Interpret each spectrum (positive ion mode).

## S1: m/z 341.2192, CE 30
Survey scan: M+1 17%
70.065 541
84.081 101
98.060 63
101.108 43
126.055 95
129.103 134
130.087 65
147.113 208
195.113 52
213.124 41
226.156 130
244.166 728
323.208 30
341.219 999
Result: prolylprolyllysine, C16H28N4O4, [M+H]+, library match (level 2). SMILES NCCCCC(NC(=O)C1CCCN1C(=O)C1CCCN1)C(=O)O. Elutes at 9.5 min.
Assigned peaks: 341.219 = C16H29N4O4+ (precursor); 323.208 = C16H27N4O3+ loss of H2O; 244.166 = C11H22N3O3+ loss of C5H7NO; 226.156 = C11H20N3O2+; 213.124 = C10H17N2O3+; 195.113 = C10H15N2O2+; 147.113 = C6H15N2O2+; 130.087 = C6H12NO2+; 129.103 = C6H13N2O+; 126.055 = C6H8NO2+; 101.108 = C5H13N2+; 98.060 = C5H8NO+; 84.081 = C5H10N+; 70.065 = C4H8N+ pyrrolinium (proline/pyrrolidine immonium)

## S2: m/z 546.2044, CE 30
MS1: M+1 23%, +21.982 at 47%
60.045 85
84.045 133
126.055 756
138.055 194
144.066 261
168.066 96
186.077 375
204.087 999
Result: Ion formula C20H36NO16+; adduct and structure open. Elutes at 9.5 min.
Assigned peaks: 204.087 = C8H14NO5+; 186.077 = C8H12NO4+; 168.066 = C8H10NO3+; 144.066 = C6H10NO3+; 138.055 = C7H8NO2+; 126.055 = C6H8NO2+; 84.045 = C4H6NO+; 60.045 = C2H6NO+

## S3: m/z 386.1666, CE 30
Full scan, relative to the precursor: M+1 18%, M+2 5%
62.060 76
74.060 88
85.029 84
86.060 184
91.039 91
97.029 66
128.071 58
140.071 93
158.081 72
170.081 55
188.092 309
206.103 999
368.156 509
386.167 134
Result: Ion formula C14H28NO11+; adduct and structure open. Elutes at 9.5 min.
Assigned peaks: 386.167 = C14H28NO11+ (precursor); 368.156 = C14H26NO10+ loss of H2O; 206.103 = C8H16NO5+; 188.092 = C8H14NO4+; 170.081 = C8H12NO3+; 158.081 = C7H12NO3+; 140.071 = C7H10NO2+; 128.071 = C6H10NO2+; 97.029 = C5H5O2+; 91.039 = C3H7O3+; 86.060 = C4H8NO+; 85.029 = C4H5O2+; 74.060 = C3H8NO+; 62.060 = C2H8NO+

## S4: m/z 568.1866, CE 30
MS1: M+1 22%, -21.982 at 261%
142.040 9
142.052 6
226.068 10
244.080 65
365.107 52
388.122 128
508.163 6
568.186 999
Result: C20H35NO16, seen as [M+Na]+. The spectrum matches Glycan Lacto-N-triaose, CC(=O)NC1C(OC2C(O)C(CO)OC(OC3C(CO)OC(O)C(O)C3O)C2O)OC(CO)C(O)C1O (MSI level 2). A positional isomer or stereoisomer could give the same spectrum. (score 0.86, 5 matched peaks). Elutes at 9.6 min.
Assigned peaks: 568.186 = C20H35NNaO16+ (precursor); 388.122 = C14H23NNaO10+; 365.107 = C12H22NaO11+; 244.080 = C8H15NNaO6+; 226.068 = C8H13NNaO5+

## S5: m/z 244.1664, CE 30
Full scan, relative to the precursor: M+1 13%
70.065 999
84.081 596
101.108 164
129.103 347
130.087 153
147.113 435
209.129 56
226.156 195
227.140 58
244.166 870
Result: Ion formula C11H22N3O3+; adduct and structure open. Class: Carboxylic acids and derivatives. May be an in-source fragment. Elutes at 9.6 min.
Assigned peaks: 244.166 = C11H22N3O3+ (precursor); 227.140 = C11H19N2O3+ loss of NH3; 226.156 = C11H20N3O2+ loss of H2O; 209.129 = C11H17N2O2+ loss of H2O + NH3; 147.113 = C6H15N2O2+ loss of C5H7NO; 130.087 = C6H12NO2+; 129.103 = C6H13N2O+; 101.108 = C5H13N2+; 84.081 = C5H10N+; 70.065 = C4H8N+

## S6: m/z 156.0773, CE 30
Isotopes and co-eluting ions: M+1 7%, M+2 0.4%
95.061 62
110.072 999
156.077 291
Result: Ion formula C6H10N3O2+; adduct and structure open. May be an in-source fragment. Elutes at 9.6 min.
Assigned peaks: 156.077 = C6H10N3O2+ (precursor); 110.072 = C5H8N3+ loss of CH2O2; 95.061 = C5H7N2+ loss of CH3NO2

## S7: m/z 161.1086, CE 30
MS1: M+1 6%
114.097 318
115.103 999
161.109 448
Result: Unassigned. Elutes at 9.6 min.

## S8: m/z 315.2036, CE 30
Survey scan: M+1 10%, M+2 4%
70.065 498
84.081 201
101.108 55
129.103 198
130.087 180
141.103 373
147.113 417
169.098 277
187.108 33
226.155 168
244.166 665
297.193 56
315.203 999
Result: alanylprolyllysine, C14H26N4O4, [M+H]+, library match (level 2). SMILES C1CC(C(=O)NC(CCCCN)C(=O)O)N(C(=O)C(C)N)C1 A positional isomer or stereoisomer could give the same spectrum. Elutes at 9.6 min.
Assigned peaks: 315.203 = C14H27N4O4+ (precursor); 297.193 = C14H25N4O3+ loss of H2O; 244.166 = C11H22N3O3+ loss of C3H5NO; 226.155 = C11H20N3O2+ loss of C3H7NO2; 187.108 = C8H15N2O3+; 169.098 = C8H13N2O2+; 147.113 = C6H15N2O2+; 141.103 = C7H13N2O+; 130.087 = C6H12NO2+; 129.103 = C6H13N2O+; 101.108 = C5H13N2+; 84.081 = C5H10N+; 70.065 = C4H8N+ pyrrolinium (proline/pyrrolidine immonium)

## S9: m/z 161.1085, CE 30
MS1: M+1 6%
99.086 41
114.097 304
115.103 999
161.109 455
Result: No annotation. Elutes at 9.7 min.

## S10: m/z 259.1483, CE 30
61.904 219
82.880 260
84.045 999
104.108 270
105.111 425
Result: No annotation. Elutes at 9.7 min.

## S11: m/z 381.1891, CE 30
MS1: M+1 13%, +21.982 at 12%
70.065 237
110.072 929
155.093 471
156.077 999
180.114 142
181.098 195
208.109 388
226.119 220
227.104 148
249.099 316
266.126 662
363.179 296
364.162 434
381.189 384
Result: C16H25N6O5+; most likely C16H24N6O5 as [M+H]+. No structure assigned. Elutes at 9.7 min.
Assigned peaks: 381.189 = C16H25N6O5+ (precursor); 364.162 = C16H22N5O5+ loss of NH3; 363.179 = C16H23N6O4+ loss of H2O; 266.126 = C11H16N5O3+; 249.099 = C11H13N4O3+; 227.104 = C10H15N2O4+; 226.119 = C10H16N3O3+; 208.109 = C10H14N3O2+; 181.098 = C9H13N2O2+; 180.114 = C9H14N3O+; 156.077 = C6H10N3O2+; 155.093 = C6H11N4O+; 110.072 = C5H8N3+; 70.065 = C4H8N+

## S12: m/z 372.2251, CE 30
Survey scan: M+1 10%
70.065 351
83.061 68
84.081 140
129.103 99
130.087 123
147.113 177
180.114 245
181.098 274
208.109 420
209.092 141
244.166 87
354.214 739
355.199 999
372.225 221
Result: C16H30N5O5+; most likely C16H29N5O5 as [M+H]+. No structure assigned. Elutes at 9.8 min.
Assigned peaks: 372.225 = C16H30N5O5+ (precursor); 355.199 = C16H27N4O5+ loss of NH3; 354.214 = C16H28N5O4+ loss of H2O; 244.166 = C11H22N3O3+; 209.092 = C10H13N2O3+; 208.109 = C10H14N3O2+; 181.098 = C9H13N2O2+; 180.114 = C9H14N3O+; 147.113 = C6H15N2O2+; 130.087 = C6H12NO2+; 129.103 = C6H13N2O+; 84.081 = C5H10N+; 83.061 = C4H7N2+; 70.065 = C4H8N+
Candidates for C16H29N5O5 [M+H]+, with the chance of each: Gln-Pro-Lys, NCCCCC(NC(=O)C1CCCN1C(=O)C(N)CCC(N)=O)C(=O)O 0.24; something else 0.76

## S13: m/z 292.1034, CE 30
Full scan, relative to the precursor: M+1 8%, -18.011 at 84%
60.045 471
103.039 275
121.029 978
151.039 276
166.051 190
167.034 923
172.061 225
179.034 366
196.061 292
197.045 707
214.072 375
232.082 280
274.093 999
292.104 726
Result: [M+H-H2O]+ of N-acetylneuraminate (C11H19NO9); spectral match. CC(=O)NC1C(O)CC(O)(C(=O)O)OC1C(O)C(O)CO. Elutes at 9.8 min.
Assigned peaks: 292.104 = C11H18NO8+ (precursor); 274.093 = C11H16NO7+ loss of H2O; 232.082 = C9H14NO6+ loss of C2H4O2; 214.072 = C9H12NO5+ loss of C2H6O3; 197.045 = C9H9O5+ loss of C2H9NO3; 196.061 = C9H10NO4+ loss of C2H8O4; 179.034 = C9H7O4+; 172.061 = C7H10NO4+; 167.034 = C8H7O4+; 166.051 = C8H8NO3+; 151.039 = C8H7O3+; 121.029 = C7H5O2+; 103.039 = C4H7O3+; 60.045 = C2H6NO+

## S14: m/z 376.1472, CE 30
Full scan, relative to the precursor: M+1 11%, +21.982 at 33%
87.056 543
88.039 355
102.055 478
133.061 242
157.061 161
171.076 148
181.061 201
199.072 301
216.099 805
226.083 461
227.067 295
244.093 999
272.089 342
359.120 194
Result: C13H22N5O8+; most likely C13H21N5O8 as [M+H]+. No structure assigned. Elutes at 9.8 min.
Assigned peaks: 359.120 = C13H19N4O8+ loss of NH3; 272.089 = C10H14N3O6+; 244.093 = C9H14N3O5+; 227.067 = C9H11N2O5+; 226.083 = C9H12N3O4+; 216.099 = C8H14N3O4+; 199.072 = C8H11N2O4+; 181.061 = C8H9N2O3+; 171.076 = C7H11N2O3+; 157.061 = C6H9N2O3+; 133.061 = C4H9N2O3+; 102.055 = C4H8NO2+; 88.039 = C3H6NO2+; 87.056 = C3H7N2O+

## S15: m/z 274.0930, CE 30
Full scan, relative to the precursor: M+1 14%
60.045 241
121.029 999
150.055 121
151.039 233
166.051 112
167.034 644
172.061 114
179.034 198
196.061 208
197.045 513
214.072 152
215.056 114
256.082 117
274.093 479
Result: Ion formula C11H16NO7+; adduct and structure open. Elutes at 9.8 min.
Assigned peaks: 274.093 = C11H16NO7+ (precursor); 256.082 = C11H14NO6+ loss of H2O; 215.056 = C9H11O6+ loss of C2H5NO; 214.072 = C9H12NO5+ loss of C2H4O2; 197.045 = C9H9O5+ loss of C2H7NO2; 196.061 = C9H10NO4+ loss of C2H6O3; 179.034 = C9H7O4+ loss of C2H9NO3; 172.061 = C7H10NO4+; 167.034 = C8H7O4+; 166.051 = C8H8NO3+; 151.039 = C8H7O3+; 150.055 = C8H8NO2+; 121.029 = C7H5O2+; 60.045 = C2H6NO+

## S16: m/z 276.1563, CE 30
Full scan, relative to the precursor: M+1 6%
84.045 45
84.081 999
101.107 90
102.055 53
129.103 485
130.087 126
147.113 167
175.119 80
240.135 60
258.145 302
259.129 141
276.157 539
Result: Level 3: related to the [M+H]+ ion of Lysyl-serine, NCCCCC(N)C(=O)NC(CO)C(=O)O, with +C2H2O (+42.0106 Da). (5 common, 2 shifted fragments) So [M+H]+ of C11H21N3O5. The scaffold is a hypothesis. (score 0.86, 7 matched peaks). Elutes at 9.9 min.
Assigned peaks: 276.157 = C11H22N3O5+ (precursor); 259.129 = C11H19N2O5+ loss of NH3; 258.145 = C11H20N3O4+ loss of H2O; 147.113 = C6H15N2O2+; 130.087 = C6H12NO2+; 129.103 = C6H13N2O+; 101.107 = C5H13N2+; 84.081 = C5H10N+

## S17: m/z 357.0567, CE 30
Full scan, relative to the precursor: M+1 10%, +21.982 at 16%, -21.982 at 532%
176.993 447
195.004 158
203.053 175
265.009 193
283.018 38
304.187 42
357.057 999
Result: C9H19NaO11P+; most likely C9H19O11P as [M+Na]+. No structure assigned. Elutes at 9.9 min.
Assigned peaks: 357.057 = C9H19NaO11P+ (precursor); 265.009 = C6H11NaO8P+ loss of C3H8O3; 203.053 = C6H12NaO6+; 195.004 = C3H9NaO6P+; 176.993 = C3H7NaO5P+
Candidates for C9H19O11P [M+Na]+, with the chance of each: Glycerylphosphoinositol, O=P(O)(OCC(O)CO)OC1C(O)C(O)C(O)C(O)C1O 0.40; O=P(O)(OC(CO)CO)OC1C(O)C(O)C(O)C(O)C1O (in silico) 0.05; O=P(O)(OCC(O)CO)OC1OC(CO)C(O)C(O)C1O 0.04; something else 0.51

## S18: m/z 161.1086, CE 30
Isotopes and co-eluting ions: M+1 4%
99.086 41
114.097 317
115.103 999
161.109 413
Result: No confident match or formula. Elutes at 10.0 min.

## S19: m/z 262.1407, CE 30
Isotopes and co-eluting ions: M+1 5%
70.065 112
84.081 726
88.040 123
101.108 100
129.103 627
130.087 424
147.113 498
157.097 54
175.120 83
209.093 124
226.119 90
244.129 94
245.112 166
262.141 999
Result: Tentative: Alpha-Aspartyl-lysine (C10H19N3O5, [M+H]+), NCCCCC(NC(=O)C(N)CC(=O)O)C(=O)O, or a close isomer. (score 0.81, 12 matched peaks). Elutes at 10.0 min.
Assigned peaks: 262.141 = C10H20N3O5+ (precursor); 226.119 = C10H16N3O3+ loss of 2 H2O; 209.093 = C10H13N2O3+ loss of 2 H2O + NH3; 157.097 = C7H13N2O2+; 147.113 = C6H15N2O2+; 130.087 = C6H12NO2+; 129.103 = C6H13N2O+; 101.108 = C5H13N2+; 88.040 = C3H6NO2+; 84.081 = C5H10N+

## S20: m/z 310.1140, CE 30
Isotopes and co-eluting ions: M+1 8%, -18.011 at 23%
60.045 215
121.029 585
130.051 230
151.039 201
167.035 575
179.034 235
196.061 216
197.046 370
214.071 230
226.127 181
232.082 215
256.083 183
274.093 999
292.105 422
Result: Level 2: N-acetylneuraminate | C11H19NO9 | [M+H]+ | CC(=O)NC1C(O)CC(O)(C(=O)O)OC1C(O)C(O)CO Could also be Aceneuramic acid (CC(=O)NC(C(O)CC(=O)C(=O)O)C(O)C(O)C(O)CO). Elutes at 10.1 min.
Assigned peaks: 274.093 = C11H16NO7+ loss of 2 H2O; 256.083 = C11H14NO6+ loss of 3 H2O; 232.082 = C9H14NO6+ loss of C2H6O3; 214.071 = C9H12NO5+ loss of C2H8O4; 197.046 = C9H9O5+; 196.061 = C9H10NO4+; 179.034 = C9H7O4+; 167.035 = C8H7O4+; 151.039 = C8H7O3+; 130.051 = C5H8NO3+; 121.029 = C7H5O2+; 60.045 = C2H6NO+

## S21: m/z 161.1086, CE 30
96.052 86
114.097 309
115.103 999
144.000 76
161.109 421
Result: Unassigned. Elutes at 10.1 min.

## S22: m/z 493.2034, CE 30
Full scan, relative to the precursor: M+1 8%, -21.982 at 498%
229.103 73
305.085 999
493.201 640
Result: C18H34N2NaO12+; most likely C18H34N2O12 as [M+Na]+. No structure assigned. Elutes at 10.3 min.
Assigned peaks: 493.201 = C18H34N2NaO12+ (precursor); 305.085 = C10H18NaO9+; 229.103 = C6H17N2O7+

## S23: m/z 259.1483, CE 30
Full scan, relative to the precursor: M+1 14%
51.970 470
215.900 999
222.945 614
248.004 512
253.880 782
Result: Unassigned. Elutes at 10.7 min.

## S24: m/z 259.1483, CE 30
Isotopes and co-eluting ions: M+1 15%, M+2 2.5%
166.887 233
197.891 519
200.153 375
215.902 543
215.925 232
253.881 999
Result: Unknown. Elutes at 11.0 min.

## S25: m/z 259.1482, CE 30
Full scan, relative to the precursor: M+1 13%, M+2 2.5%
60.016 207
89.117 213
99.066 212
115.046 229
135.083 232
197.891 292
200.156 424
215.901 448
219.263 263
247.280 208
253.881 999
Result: Unassigned. Elutes at 11.1 min.

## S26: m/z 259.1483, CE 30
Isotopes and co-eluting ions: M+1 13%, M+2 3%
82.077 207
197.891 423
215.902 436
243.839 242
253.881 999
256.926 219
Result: Unassigned. Elutes at 11.1 min.

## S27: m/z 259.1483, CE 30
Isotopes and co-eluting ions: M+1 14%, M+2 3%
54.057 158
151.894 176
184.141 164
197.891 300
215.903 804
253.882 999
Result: Unassigned. Elutes at 11.2 min.

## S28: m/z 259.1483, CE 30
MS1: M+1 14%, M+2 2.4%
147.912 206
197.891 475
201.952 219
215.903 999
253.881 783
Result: Not annotated. Elutes at 11.3 min.

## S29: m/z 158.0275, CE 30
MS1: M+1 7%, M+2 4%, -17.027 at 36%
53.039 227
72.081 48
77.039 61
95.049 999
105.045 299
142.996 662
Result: Ion formula C6H8NO2S+; adduct and structure open. Elutes at 13.7 min.
Assigned peaks: 95.049 = C6H7O+ loss of HNOS; 77.039 = C6H5+ loss of H3NO2S; 53.039 = C4H5+

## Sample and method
Organism or sample type: Homo sapiens
Mass spectrometer: Thermo Q Exactive Plus Orbitrap
Method: HILIC, positive mode
Material: jejunum lumen supernatant
Time: time point 17
Run details: factor: Time point 17
Study: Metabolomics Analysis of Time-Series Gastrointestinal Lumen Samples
